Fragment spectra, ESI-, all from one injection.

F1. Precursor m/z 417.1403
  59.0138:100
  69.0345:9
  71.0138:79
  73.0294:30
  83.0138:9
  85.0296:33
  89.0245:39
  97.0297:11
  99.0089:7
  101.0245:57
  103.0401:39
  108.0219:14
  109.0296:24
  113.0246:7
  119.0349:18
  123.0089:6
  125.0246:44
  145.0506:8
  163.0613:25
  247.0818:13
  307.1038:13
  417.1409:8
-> C18H25O11-; most likely C18H26O11 as [M-H]-. No structure assigned. Class: Organooxygen compounds. Energy setting: 27.5.
Ranked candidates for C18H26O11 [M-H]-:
  CC1OC(OCC2OC(Oc3ccc(O)cc3)C(O)C(O)C2O)C(O)C(O)C1O (0.50)
  not listed (0.50)
Peak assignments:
  417.1409 C18H25O11- (precursor)
  307.1038 C12H19O9-
  247.0818 C10H15O7-
  163.0613 C6H11O5-
  145.0506 C6H9O4-
  125.0246 C6H5O3-
  119.0349 C4H7O4-
  113.0246 C5H5O3-
  109.0296 C6H5O2-
  108.0219 C6H4O2-•
  103.0401 C4H7O3-
  101.0245 C4H5O3-
  99.0089 C4H3O3-
  97.0297 C5H5O2-
  89.0245 C3H5O3-
  85.0296 C4H5O2-
  83.0138 C4H3O2-
  73.0294 C3H5O2-
  71.0138 C3H3O2-
  69.0345 C4H5O-
  59.0138 C2H3O2-

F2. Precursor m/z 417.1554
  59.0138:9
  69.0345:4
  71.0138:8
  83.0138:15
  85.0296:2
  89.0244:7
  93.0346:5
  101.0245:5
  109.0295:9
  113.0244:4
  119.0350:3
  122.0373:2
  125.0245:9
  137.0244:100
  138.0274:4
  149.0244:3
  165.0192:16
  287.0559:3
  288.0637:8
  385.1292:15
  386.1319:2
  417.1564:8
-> C22H25O8-; most likely C22H26O8 as [M-H]-. No structure assigned. Energy setting: 27.5.
Peak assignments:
  417.1564 C22H25O8- (precursor)
  385.1292 C21H21O7-
  165.0192 C8H5O4-
  137.0244 C7H5O3-
  125.0245 C6H5O3-
  109.0295 C6H5O2-
  101.0245 C4H5O3-
  93.0346 C6H5O-
  89.0244 C3H5O3-
  83.0138 C4H3O2-
  71.0138 C3H3O2-
  59.0138 C2H3O2-

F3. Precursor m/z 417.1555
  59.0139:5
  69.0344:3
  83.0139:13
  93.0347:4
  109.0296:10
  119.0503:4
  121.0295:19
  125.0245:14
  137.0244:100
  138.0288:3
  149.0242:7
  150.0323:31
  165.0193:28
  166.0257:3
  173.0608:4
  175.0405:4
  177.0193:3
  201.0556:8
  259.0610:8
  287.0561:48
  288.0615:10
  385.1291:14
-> C22H25O8-; most likely C22H26O8 as [M-H]-. No structure assigned. Energy setting: 27.5.
Peak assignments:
  385.1291 C21H21O7-
  287.0561 C15H11O6-
  259.0610 C14H11O5-
  201.0556 C12H9O3-
  165.0193 C8H5O4-
  150.0323 C8H6O3-•
  149.0242 C8H5O3-
  137.0244 C7H5O3-
  125.0245 C6H5O3-
  121.0295 C7H5O2-
  109.0296 C6H5O2-
  83.0139 C4H3O2-
  59.0139 C2H3O2-

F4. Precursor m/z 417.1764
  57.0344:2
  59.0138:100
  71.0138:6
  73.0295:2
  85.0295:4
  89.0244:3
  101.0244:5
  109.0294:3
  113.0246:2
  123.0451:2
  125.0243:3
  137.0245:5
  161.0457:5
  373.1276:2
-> Ion formula C19H29O10-; adduct and structure open. Energy setting: 27.5.
Peak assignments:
  161.0457 C6H9O5-
  137.0245 C7H5O3-
  101.0244 C4H5O3-
  85.0295 C4H5O2-
  71.0138 C3H3O2-
  59.0138 C2H3O2-

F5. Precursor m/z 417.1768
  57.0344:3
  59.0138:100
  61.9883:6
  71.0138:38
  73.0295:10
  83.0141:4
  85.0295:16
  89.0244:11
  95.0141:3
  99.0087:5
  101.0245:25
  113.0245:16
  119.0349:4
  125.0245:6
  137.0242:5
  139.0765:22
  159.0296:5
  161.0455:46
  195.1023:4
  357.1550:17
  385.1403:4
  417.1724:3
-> Ion formula C19H29O10-; adduct and structure open. Energy setting: 27.5.
Peak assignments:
  417.1724 C19H29O10- (precursor)
  357.1550 C17H25O8-
  161.0455 C6H9O5-
  159.0296 C6H7O5-
  139.0765 C8H11O2-
  137.0242 C7H5O3-
  125.0245 C6H5O3-
  113.0245 C5H5O3-
  101.0245 C4H5O3-
  99.0087 C4H3O3-
  89.0244 C3H5O3-
  85.0295 C4H5O2-
  83.0141 C4H3O2-
  73.0295 C3H5O2-
  71.0138 C3H3O2-
  59.0138 C2H3O2-

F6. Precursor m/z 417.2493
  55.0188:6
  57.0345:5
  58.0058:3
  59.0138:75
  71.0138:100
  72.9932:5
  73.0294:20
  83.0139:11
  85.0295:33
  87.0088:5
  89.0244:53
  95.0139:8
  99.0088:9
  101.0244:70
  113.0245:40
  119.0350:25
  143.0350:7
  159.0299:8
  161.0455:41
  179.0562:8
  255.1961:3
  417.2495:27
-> Ion formula C21H37O8-; adduct and structure open. Class: Prenol lipids. Energy setting: 27.5.
Peak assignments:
  417.2495 C21H37O8- (precursor)
  179.0562 C6H11O6-
  161.0455 C6H9O5-
  159.0299 C6H7O5-
  143.0350 C6H7O4-
  119.0350 C4H7O4-
  113.0245 C5H5O3-
  101.0244 C4H5O3-
  99.0088 C4H3O3-
  95.0139 C5H3O2-
  89.0244 C3H5O3-
  87.0088 C3H3O3-
  85.0295 C4H5O2-
  83.0139 C4H3O2-
  73.0294 C3H5O2-
  72.9932 C2HO3-
  71.0138 C3H3O2-
  59.0138 C2H3O2-
  57.0345 C3H5O-
  55.0188 C3H3O-

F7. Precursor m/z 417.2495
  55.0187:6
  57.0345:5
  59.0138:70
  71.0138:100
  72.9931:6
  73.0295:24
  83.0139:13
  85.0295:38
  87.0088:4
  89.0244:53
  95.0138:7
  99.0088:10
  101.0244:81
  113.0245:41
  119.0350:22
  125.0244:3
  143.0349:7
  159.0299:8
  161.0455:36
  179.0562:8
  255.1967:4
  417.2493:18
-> Ion formula C21H37O8-; adduct and structure open. Class: Prenol lipids. Energy setting: 27.5.
Peak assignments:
  417.2493 C21H37O8- (precursor)
  179.0562 C6H11O6-
  161.0455 C6H9O5-
  159.0299 C6H7O5-
  143.0349 C6H7O4-
  119.0350 C4H7O4-
  113.0245 C5H5O3-
  101.0244 C4H5O3-
  99.0088 C4H3O3-
  95.0138 C5H3O2-
  89.0244 C3H5O3-
  87.0088 C3H3O3-
  85.0295 C4H5O2-
  83.0139 C4H3O2-
  73.0295 C3H5O2-
  72.9931 C2HO3-
  71.0138 C3H3O2-
  59.0138 C2H3O2-
  57.0345 C3H5O-
  55.0187 C3H3O-

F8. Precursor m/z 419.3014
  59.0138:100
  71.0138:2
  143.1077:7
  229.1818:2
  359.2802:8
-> Precursor ion composition C22H43O7-; no structure assigned. Energy setting: 27.5.
Peak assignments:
  359.2802 C20H39O5-
  143.1077 C8H15O2-
  59.0138 C2H3O2-

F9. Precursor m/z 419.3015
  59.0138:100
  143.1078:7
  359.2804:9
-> Formula only (level 4): ion C22H43O7-; adduct uncertain. Energy setting: 27.5.
Peak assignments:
  359.2804 C20H39O5-
  143.1078 C8H15O2-
  59.0138 C2H3O2-

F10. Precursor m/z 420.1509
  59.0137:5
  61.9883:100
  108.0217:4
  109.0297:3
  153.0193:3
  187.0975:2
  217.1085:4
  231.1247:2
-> Precursor ion composition C17H26NO11-; no structure assigned. Energy setting: 27.5.
Peak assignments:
  217.1085 C10H17O5-
  59.0137 C2H3O2-

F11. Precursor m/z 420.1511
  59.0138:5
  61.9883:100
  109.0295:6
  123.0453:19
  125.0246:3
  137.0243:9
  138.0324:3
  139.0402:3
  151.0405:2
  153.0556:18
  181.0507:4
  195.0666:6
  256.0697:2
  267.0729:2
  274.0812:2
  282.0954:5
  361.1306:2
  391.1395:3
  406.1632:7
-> Precursor ion composition C17H26NO11-; no structure assigned. Energy setting: 27.5.
Peak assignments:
  195.0666 C10H11O4-
  153.0556 C8H9O3-
  137.0243 C7H5O3-
  123.0453 C7H7O2-
  109.0295 C6H5O2-
  59.0138 C2H3O2-

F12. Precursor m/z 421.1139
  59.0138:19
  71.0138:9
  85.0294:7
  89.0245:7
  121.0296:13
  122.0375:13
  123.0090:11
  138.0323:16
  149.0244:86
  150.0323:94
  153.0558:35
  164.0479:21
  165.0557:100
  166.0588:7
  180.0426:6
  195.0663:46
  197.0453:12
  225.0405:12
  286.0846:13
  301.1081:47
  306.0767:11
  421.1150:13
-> C20H21O10-; most likely C20H22O10 as [M-H]-. No structure assigned. Energy setting: 27.5.
Peak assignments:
  421.1150 C20H21O10- (precursor)
  301.1081 C17H17O5-
  286.0846 C16H14O5-•
  225.0405 C10H9O6-
  197.0453 C9H9O5-
  195.0663 C10H11O4-
  165.0557 C9H9O3-
  164.0479 C9H8O3-•
  153.0558 C8H9O3-
  150.0323 C8H6O3-•
  149.0244 C8H5O3-
  138.0323 C7H6O3-•
  122.0375 C7H6O2-•
  121.0296 C7H5O2-
  89.0245 C3H5O3-
  85.0294 C4H5O2-
  71.0138 C3H3O2-
  59.0138 C2H3O2-

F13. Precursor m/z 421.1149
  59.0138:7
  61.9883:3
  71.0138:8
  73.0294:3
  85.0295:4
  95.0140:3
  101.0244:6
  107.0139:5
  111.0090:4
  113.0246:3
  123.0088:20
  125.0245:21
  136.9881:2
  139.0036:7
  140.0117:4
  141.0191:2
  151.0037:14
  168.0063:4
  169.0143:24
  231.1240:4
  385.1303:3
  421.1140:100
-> Ion formula C20H21O10-; adduct and structure open. Class: Benzene and substituted derivatives. Energy setting: 27.5.
Peak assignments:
  421.1140 C20H21O10- (precursor)
  169.0143 C7H5O5-
  168.0063 C7H4O5-•
  141.0191 C6H5O4-
  140.0117 C6H4O4-•
  125.0245 C6H5O3-
  113.0246 C5H5O3-
  111.0090 C5H3O3-
  101.0244 C4H5O3-
  95.0140 C5H3O2-
  85.0295 C4H5O2-
  73.0294 C3H5O2-
  71.0138 C3H3O2-
  59.0138 C2H3O2-

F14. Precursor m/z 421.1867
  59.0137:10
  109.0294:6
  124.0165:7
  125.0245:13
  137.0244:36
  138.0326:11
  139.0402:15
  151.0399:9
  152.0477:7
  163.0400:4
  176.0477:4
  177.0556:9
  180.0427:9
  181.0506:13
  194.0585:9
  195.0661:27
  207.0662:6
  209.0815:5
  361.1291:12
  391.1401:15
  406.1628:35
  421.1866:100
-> C22H29O8-; most likely C22H30O8 as [M-H]-. No structure assigned. Class: Dibenzylbutane lignans. Energy setting: 27.5.
Ranked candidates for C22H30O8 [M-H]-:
  5,5'-Dimethoxysecoisolariciresinol, COc1cc(CC(CO)C(CO)Cc2cc(OC)c(O)c(OC)c2)cc(OC)c1O (0.20)
  COCC(Cc1cc(OC)c(O)c(OC)c1)C(CO)Cc1cc(O)c(O)c(OC)c1 (in silico) (0.03)
  not listed (0.77)
Peak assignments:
  421.1866 C22H29O8- (precursor)
  406.1628 C21H26O8-•
  391.1401 C20H23O8-
  361.1291 C19H21O7-
  209.0815 C11H13O4-
  207.0662 C11H11O4-
  195.0661 C10H11O4-
  194.0585 C10H10O4-•
  181.0506 C9H9O4-
  180.0427 C9H8O4-•
  177.0556 C10H9O3-
  176.0477 C10H8O3-•
  163.0400 C9H7O3-
  152.0477 C8H8O3-•
  151.0399 C8H7O3-
  139.0402 C7H7O3-
  138.0326 C7H6O3-•
  137.0244 C7H5O3-
  125.0245 C6H5O3-
  124.0165 C6H4O3-•
  109.0294 C6H5O2-
  59.0137 C2H3O2-

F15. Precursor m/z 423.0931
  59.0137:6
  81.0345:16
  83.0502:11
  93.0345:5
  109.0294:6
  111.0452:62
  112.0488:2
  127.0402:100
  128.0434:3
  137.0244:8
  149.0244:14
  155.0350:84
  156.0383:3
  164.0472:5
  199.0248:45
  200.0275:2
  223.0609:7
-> Best ion formula, uncertain: C19H19O11-. Energy setting: 27.5.
Peak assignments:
  223.0609 C11H11O5-
  199.0248 C8H7O6-
  155.0350 C7H7O4-
  149.0244 C8H5O3-
  137.0244 C7H5O3-
  127.0402 C6H7O3-
  111.0452 C6H7O2-
  109.0294 C6H5O2-
  93.0345 C6H5O-
  83.0502 C5H7O-
  81.0345 C5H5O-
  59.0137 C2H3O2-

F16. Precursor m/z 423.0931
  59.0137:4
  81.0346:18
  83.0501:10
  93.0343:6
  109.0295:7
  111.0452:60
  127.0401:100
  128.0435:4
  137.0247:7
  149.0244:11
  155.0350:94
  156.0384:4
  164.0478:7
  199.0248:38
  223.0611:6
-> Best ion formula, uncertain: C19H19O11-. Energy setting: 27.5.
Peak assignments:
  223.0611 C11H11O5-
  199.0248 C8H7O6-
  155.0350 C7H7O4-
  149.0244 C8H5O3-
  137.0247 C7H5O3-
  127.0401 C6H7O3-
  111.0452 C6H7O2-
  109.0295 C6H5O2-
  93.0343 C6H5O-
  83.0501 C5H7O-
  81.0346 C5H5O-

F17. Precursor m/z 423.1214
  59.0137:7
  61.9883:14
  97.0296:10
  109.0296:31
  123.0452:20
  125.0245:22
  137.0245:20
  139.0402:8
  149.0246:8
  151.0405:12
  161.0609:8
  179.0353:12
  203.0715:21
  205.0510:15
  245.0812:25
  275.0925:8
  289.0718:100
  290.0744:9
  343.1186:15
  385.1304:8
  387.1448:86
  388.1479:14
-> Ion formula C21H24ClO7-; adduct and structure open. Energy setting: 27.5.
Peak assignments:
  387.1448 C21H23O7-
  343.1186 C19H19O6-
  289.0718 C15H13O6-
  275.0925 C15H15O5-
  205.0510 C11H9O4-
  203.0715 C12H11O3-
  179.0353 C9H7O4-
  161.0609 C10H9O2-
  151.0405 C8H7O3-
  149.0246 C8H5O3-
  139.0402 C7H7O3-
  137.0245 C7H5O3-
  125.0245 C6H5O3-
  123.0452 C7H7O2-
  109.0296 C6H5O2-
  97.0296 C5H5O2-
  59.0137 C2H3O2-

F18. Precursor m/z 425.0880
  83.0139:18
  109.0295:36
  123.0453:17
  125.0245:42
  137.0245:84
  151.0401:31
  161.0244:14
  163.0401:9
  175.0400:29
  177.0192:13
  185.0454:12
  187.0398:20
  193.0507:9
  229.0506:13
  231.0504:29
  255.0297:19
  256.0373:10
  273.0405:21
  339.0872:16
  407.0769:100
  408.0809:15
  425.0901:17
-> C22H17O9-; most likely C22H18O9 as [M-H]-. No structure assigned. Energy setting: 27.5.
Peak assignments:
  425.0901 C22H17O9- (precursor)
  407.0769 C22H15O8-
  339.0872 C19H15O6-
  273.0405 C14H9O6-
  256.0373 C14H8O5-•
  229.0506 C13H9O4-
  193.0507 C10H9O4-
  187.0398 C11H7O3-
  185.0454 C8H9O5-
  177.0192 C9H5O4-
  175.0400 C10H7O3-
  163.0401 C9H7O3-
  161.0244 C9H5O3-
  151.0401 C8H7O3-
  137.0245 C7H5O3-
  125.0245 C6H5O3-
  123.0453 C7H7O2-
  109.0295 C6H5O2-
  83.0139 C4H3O2-

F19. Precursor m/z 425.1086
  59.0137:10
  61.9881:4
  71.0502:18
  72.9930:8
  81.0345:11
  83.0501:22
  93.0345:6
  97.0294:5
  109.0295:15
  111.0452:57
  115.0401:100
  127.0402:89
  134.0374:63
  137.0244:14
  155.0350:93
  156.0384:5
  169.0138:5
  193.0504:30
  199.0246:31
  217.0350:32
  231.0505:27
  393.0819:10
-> Ion formula C19H21O11-; adduct and structure open. Energy setting: 27.5.
Peak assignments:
  231.0505 C9H11O7-
  217.0350 C8H9O7-
  199.0246 C8H7O6-
  193.0504 C10H9O4-
  169.0138 C7H5O5-
  155.0350 C7H7O4-
  137.0244 C7H5O3-
  134.0374 C8H6O2-•
  127.0402 C6H7O3-
  115.0401 C5H7O3-
  111.0452 C6H7O2-
  109.0295 C6H5O2-
  97.0294 C5H5O2-
  93.0345 C6H5O-
  83.0501 C5H7O-
  81.0345 C5H5O-
  72.9930 C2HO3-
  71.0502 C4H7O-
  59.0137 C2H3O2-

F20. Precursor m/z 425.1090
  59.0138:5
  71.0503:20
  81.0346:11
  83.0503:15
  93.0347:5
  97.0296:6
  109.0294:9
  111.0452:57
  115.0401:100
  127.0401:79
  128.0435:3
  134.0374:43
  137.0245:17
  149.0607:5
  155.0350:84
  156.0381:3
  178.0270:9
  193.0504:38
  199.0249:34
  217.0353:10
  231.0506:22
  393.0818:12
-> Ion formula C19H21O11-; adduct and structure open. Energy setting: 27.5.
Peak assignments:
  231.0506 C9H11O7-
  217.0353 C8H9O7-
  199.0249 C8H7O6-
  193.0504 C10H9O4-
  155.0350 C7H7O4-
  149.0607 C9H9O2-
  137.0245 C7H5O3-
  134.0374 C8H6O2-•
  127.0401 C6H7O3-
  115.0401 C5H7O3-
  111.0452 C6H7O2-
  109.0294 C6H5O2-
  97.0296 C5H5O2-
  93.0347 C6H5O-
  83.0503 C5H7O-
  81.0346 C5H5O-
  71.0503 C4H7O-
  59.0138 C2H3O2-

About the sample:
Study organism: Saraca dives
Mass spectrometer: Q Exactive
Study: Reference metabolome of Saraca dives, several tissues, redundant spectra removed
